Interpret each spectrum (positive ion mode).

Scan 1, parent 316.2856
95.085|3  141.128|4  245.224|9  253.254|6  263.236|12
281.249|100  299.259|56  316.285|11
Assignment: Ion C18H38NO3+, likely [M+NH4]+ of C18H34O3; structure open. Class: Fatty Acyls. RT = 63 s.
Candidates for C18H34O3 [M+NH4]+, with the chance of each: 10-Oxooctadecanoic acid, CCCCCCCCC(=O)CCCCCCCCC(=O)O (0.19) | FA 18:1+1O, CCCCCCCCC1OC1CCCCCCCC(=O)O (0.13) | 9-Oxooctadecanoic acid, CCCCCCCCCC(=O)CCCCCCCC(=O)O (0.10) | 8-oxo-octadecanoic acid, CCCCCCCCCCC(=O)CCCCCCC(=O)O (0.03) | 12-Oxooctadecanoic acid, CCCCCCC(=O)CCCCCCCCCCC(=O)O (0.03) | none of these (0.52)

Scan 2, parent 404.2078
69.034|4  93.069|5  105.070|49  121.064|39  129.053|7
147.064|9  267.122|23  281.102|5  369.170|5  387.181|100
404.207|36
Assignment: Ion C22H30NO6+, likely [M+NH4]+ of C22H26O6; structure open. RT = 29 s.
Candidates for C22H26O6 [M+NH4]+, with the chance of each: Cc1ccc(C2OC3COC(c4ccc(C)cc4)OC3C(C(O)CO)O2)cc1 (0.47) | Cc1cccc(C2OC3COC(c4cccc(C)c4)OC3C(C(O)CO)O2)c1 (0.06) | Cc1ccccc1C1OC2COC(c3ccccc3C)OC2C(C(O)CO)O1 (0.05) | Cc1ccc(C2OCC(C3OC(c4ccc(C)cc4)OC3C(O)CO)O2)cc1 (0.04) | none of these (0.38)

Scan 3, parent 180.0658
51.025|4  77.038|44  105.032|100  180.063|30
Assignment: Ion formula C9H10NO3+; adduct and structure open. Class: Benzene and substituted derivatives. RT = 22 s

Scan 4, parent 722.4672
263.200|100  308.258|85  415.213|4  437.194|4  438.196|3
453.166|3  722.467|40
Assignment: No confident match or formula. RT = 39 s

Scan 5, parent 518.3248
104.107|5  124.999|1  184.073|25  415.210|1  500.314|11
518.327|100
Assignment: Lipid: LPC 18:3 (C26H48NO7P, [M+H]+). RT = 67 s

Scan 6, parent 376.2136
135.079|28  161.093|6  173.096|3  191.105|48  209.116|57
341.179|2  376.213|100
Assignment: Level 2: Bisphenol A (2,3-dihydroxypropyl) glycidyl ether | C21H26O5 | [M+NH4]+ | OC(CO)COc1ccc(C(C)(C)c2ccc(OCC3CO3)cc2)cc1. RT = 29 s

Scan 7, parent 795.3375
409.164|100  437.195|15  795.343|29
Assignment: Ion formula C44H52NaO12+; adduct and structure open. RT = 32 s

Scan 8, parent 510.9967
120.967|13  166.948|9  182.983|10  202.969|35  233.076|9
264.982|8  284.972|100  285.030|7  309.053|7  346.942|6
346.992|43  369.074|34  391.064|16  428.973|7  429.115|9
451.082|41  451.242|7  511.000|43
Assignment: Unknown. RT = 27 s

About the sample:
Organism or sample type: Mus musculus
Study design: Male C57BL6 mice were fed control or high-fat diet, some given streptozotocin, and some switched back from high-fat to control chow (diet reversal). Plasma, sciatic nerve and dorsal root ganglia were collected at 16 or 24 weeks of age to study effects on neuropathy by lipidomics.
Strain: C57BL/6
Material: plasma
Time: 24 weeks of age
Treatment: high-fat diet plus streptozotocin
Title: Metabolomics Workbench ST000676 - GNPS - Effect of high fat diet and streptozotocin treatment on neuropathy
